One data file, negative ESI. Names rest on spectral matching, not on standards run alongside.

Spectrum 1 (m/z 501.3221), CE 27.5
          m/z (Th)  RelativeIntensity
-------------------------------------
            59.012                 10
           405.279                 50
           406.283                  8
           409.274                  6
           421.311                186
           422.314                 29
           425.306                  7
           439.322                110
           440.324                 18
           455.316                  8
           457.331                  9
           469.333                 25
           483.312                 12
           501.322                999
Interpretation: Composition C30H45O6-; not identified further. Class: Prenol lipids.
Peak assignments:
501.322: precursor
483.312: C30H43O5-
439.322: C29H43O3-
421.311: C29H41O2-

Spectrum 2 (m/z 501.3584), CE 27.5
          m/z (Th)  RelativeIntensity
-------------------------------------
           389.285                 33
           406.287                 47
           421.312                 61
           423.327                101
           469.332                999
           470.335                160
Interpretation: Ion C31H49O5-, likely [M-H]- of C31H50O5; structure open. Class: Prenol lipids.
Peak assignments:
469.332: C30H45O4-
423.327: C29H43O2-
421.312: C29H41O2-

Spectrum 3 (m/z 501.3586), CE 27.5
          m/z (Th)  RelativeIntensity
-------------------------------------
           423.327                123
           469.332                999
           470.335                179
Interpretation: Ion C31H49O5-, likely [M-H]- of C31H50O5; structure open. Class: Prenol lipids.
Peak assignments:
469.332: C30H45O4-
423.327: C29H43O2-

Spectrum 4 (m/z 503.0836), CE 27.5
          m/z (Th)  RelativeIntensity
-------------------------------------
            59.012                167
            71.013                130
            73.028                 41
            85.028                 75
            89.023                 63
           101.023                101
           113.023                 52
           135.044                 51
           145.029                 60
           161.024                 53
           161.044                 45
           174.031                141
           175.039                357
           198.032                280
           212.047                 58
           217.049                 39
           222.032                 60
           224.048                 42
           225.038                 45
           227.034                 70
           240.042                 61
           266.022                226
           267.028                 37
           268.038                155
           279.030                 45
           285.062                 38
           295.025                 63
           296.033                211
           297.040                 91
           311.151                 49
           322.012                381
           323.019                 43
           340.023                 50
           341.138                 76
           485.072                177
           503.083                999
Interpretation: Level 4: C23H11F3N8O3 | [M-H]-.
Peak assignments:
503.083: precursor
113.023: C3H3N3O2-•

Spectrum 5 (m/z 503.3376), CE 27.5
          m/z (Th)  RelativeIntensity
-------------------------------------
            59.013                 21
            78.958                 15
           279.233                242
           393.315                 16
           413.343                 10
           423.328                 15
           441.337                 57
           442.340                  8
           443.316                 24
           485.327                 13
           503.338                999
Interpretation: Composition C30H47O6-; not identified further.
Peak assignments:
503.338: precursor
485.327: C30H45O5-
443.316: C28H43O4-
441.337: C29H45O3-
423.328: C29H43O2-
413.343: C28H45O2-
279.233: C18H31O2-

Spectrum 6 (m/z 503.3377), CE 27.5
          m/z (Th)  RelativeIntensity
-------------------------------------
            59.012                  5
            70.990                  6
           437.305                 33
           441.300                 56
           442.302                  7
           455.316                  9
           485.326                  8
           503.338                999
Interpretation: Composition C30H47O6-; not identified further. Class: Prenol lipids.
Peak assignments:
503.338: precursor
485.326: C30H45O5-
455.316: C29H43O4-
441.300: C28H41O4-
437.305: C29H41O3-

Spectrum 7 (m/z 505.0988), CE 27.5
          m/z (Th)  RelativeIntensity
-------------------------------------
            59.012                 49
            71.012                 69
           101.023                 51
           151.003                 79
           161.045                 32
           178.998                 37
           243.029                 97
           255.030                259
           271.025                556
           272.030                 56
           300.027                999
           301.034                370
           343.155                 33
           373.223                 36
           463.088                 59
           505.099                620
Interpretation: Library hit: Quercetin-3-O-glucosyl-6''-acetate; C23H22O13; [M-H]-; CC(=O)OCC1OC(Oc2c(-c3ccc(O)c(O)c3)oc3cc(O)cc(O)c3c2=O)C(O)C(O)C1O. No standard was run, so an isomer is possible. Belongs to Phenylpropanoids and polyketides > Flavonoids.
Peak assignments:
505.099: precursor
300.027: C15H8O7-•
243.029: C13H7O5-

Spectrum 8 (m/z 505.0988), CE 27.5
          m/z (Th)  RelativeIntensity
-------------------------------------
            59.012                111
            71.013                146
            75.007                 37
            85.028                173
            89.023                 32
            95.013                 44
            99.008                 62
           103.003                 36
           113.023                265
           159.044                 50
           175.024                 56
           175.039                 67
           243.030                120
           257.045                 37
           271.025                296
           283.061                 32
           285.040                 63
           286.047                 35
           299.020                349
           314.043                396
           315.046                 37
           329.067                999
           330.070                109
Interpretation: [M-H]- of C23H22O13; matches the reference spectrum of COc1cc(-c2oc3cc(OC4OC(C(=O)O)C(O)C(O)C4O)cc(O)c3c(=O)c2OC)ccc1O. Stereochemistry is not determined. Belongs to Phenylpropanoids and polyketides > Flavonoids.
Peak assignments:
329.067: C17H13O7-
314.043: C16H10O7-•
285.040: C15H9O6-
257.045: C14H9O5-
243.030: C13H7O5-

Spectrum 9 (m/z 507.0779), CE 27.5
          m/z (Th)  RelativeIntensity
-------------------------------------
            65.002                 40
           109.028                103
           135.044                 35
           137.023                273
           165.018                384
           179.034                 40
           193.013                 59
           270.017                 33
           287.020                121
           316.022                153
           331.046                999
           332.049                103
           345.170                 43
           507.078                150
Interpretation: Ion C22H19O14-, likely [M-H]- of C22H20O14; structure open. Class: Flavonoids.
Possible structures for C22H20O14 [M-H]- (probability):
COc1c(O)cc(-c2oc3cc(O)cc(O)c3c(=O)c2OC2OC(C(=O)O)C(O)C(O)C2O)cc1O, p=7%
COOc1c(-c2ccc(O)c(O)c2)oc2cc(O)cc(OC3OC(C(=O)O)C(O)C(O)C3O)c2c1=O, p=7%
COc1c(O)cc2oc(-c3ccc(O)c(O)c3)c(OC3OC(C(=O)O)C(O)C(O)C3O)c(=O)c2c1O, p=7%
COc1cc(O)c2c(=O)c(OC3OC(C(=O)O)C(O)C(O)C3O)c(-c3cc(O)c(O)c(O)c3)oc2c1 (in silico), p=4%
none of these, p=75%
Peak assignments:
507.078: precursor
331.046: C16H11O8-
316.022: C15H8O8-•
193.013: C9H5O5-
179.034: C9H7O4-

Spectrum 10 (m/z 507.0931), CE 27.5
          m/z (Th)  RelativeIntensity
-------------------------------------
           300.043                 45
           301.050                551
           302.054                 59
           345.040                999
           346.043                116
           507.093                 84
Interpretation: Ion C26H19O11-, likely [M-H]- of C26H20O11; structure open.

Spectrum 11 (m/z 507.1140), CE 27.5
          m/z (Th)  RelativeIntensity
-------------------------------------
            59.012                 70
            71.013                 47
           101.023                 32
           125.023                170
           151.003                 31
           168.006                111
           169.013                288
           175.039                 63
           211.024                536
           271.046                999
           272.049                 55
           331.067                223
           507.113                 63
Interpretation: [M-H]-, C23H24O13, O=C(OCC1OC(OC2CCC(=O)c3c(O)ccc(O)c32)C(O)C(O)C1O)c1cc(O)c(O)c(O)c1, 5,8-dihydroxy-4-oxo-1,2,3,4-tetrahydro-1-naphthalenyl 6-o-(3,4,5-trihydroxybenzoyl)-beta-d-glucopyranoside [level 2] Isomers are not excluded. Compound class: Benzenoids / Benzene and substituted derivatives.
Peak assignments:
507.113: precursor
331.067: C13H15O10-
271.046: C11H11O8-

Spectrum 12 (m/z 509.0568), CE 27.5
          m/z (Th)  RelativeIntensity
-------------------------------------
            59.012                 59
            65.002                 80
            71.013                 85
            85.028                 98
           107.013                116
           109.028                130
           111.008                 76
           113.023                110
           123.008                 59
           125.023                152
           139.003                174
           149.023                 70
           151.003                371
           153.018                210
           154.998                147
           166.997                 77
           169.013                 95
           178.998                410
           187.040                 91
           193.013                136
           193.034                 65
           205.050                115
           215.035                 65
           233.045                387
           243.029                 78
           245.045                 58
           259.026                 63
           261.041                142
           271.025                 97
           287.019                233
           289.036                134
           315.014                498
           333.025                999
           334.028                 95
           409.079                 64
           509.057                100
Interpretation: Ion C21H17O15-, likely [M-H]- of C21H18O15; structure open. Class: Flavonoids.
Peak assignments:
509.057: precursor
409.079: C18H17O11-
333.025: C15H9O9-
289.036: C14H9O7-
261.041: C13H9O6-
259.026: C13H7O6-
245.045: C13H9O5-
233.045: C12H9O5-
215.035: C12H7O4-
187.040: C11H7O3-

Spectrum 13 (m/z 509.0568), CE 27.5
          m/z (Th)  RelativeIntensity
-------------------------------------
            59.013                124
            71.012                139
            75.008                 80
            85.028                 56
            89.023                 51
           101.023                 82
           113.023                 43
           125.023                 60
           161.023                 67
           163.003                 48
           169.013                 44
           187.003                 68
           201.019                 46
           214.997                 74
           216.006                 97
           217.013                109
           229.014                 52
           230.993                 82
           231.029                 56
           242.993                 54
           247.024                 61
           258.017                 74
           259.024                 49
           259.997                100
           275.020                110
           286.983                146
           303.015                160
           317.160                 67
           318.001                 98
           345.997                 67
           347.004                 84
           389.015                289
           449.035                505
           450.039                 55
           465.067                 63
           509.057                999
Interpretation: Composition C21H17O15-; not identified further.
Peak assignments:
509.057: precursor
465.067: C20H17O13-
449.035: C19H13O13-
389.015: C17H9O11-
275.020: C13H7O7-
259.024: C13H7O6-
231.029: C12H7O5-

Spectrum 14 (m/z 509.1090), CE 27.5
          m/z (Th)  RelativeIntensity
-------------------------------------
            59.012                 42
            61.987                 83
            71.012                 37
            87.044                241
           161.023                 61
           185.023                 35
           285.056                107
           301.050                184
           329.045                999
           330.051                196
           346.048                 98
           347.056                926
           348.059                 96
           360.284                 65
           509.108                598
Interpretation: Ion C26H21O11-, likely [M-H]- of C26H22O11; structure open.
Peak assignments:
509.108: precursor
347.056: C20H11O6-

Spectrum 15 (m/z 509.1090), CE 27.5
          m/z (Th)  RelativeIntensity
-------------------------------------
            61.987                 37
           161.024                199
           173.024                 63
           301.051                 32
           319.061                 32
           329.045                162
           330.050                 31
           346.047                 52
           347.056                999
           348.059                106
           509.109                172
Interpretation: Ion C26H21O11-, likely [M-H]- of C26H22O11; structure open.
Peak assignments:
509.109: precursor
347.056: C20H11O6-

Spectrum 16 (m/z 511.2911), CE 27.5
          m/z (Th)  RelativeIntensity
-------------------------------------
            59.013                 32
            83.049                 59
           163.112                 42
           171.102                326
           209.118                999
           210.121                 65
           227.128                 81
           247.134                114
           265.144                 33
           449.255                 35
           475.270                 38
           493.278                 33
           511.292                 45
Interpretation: Ion C27H43O9-, likely [M-H]- of C27H44O9; structure open. Class: Fatty Acyls.
Peak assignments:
511.292: precursor
247.134: C15H19O3-
227.128: C12H19O4-
209.118: C12H17O3-
163.112: C11H15O-

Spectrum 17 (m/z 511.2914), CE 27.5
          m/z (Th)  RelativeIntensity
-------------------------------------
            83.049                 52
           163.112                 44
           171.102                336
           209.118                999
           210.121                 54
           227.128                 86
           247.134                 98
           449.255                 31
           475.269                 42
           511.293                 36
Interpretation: Ion C27H43O9-, likely [M-H]- of C27H44O9; structure open. Class: Fatty Acyls.
Peak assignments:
511.293: precursor
247.134: C15H19O3-
209.118: C12H17O3-

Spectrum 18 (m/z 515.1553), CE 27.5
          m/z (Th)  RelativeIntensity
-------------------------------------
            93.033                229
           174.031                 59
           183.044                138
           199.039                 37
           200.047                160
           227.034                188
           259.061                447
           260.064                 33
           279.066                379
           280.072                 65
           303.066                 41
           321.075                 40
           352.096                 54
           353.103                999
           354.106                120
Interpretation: Ion C26H27O11-, likely [M-H]- of C26H28O11; structure open.
Peak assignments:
353.103: C20H17O6-
303.066: C19H11O4-
279.066: C17H11O4-
259.061: C14H11O5-
227.034: C13H7O4-
200.047: C12H8O3-•
183.044: C12H7O2-

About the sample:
Source given for the study: Carya illinoinensis
Instrument: Q Exactive
Study: Reference metabolome of Carya illinoinensis, several tissues, redundant spectra removed
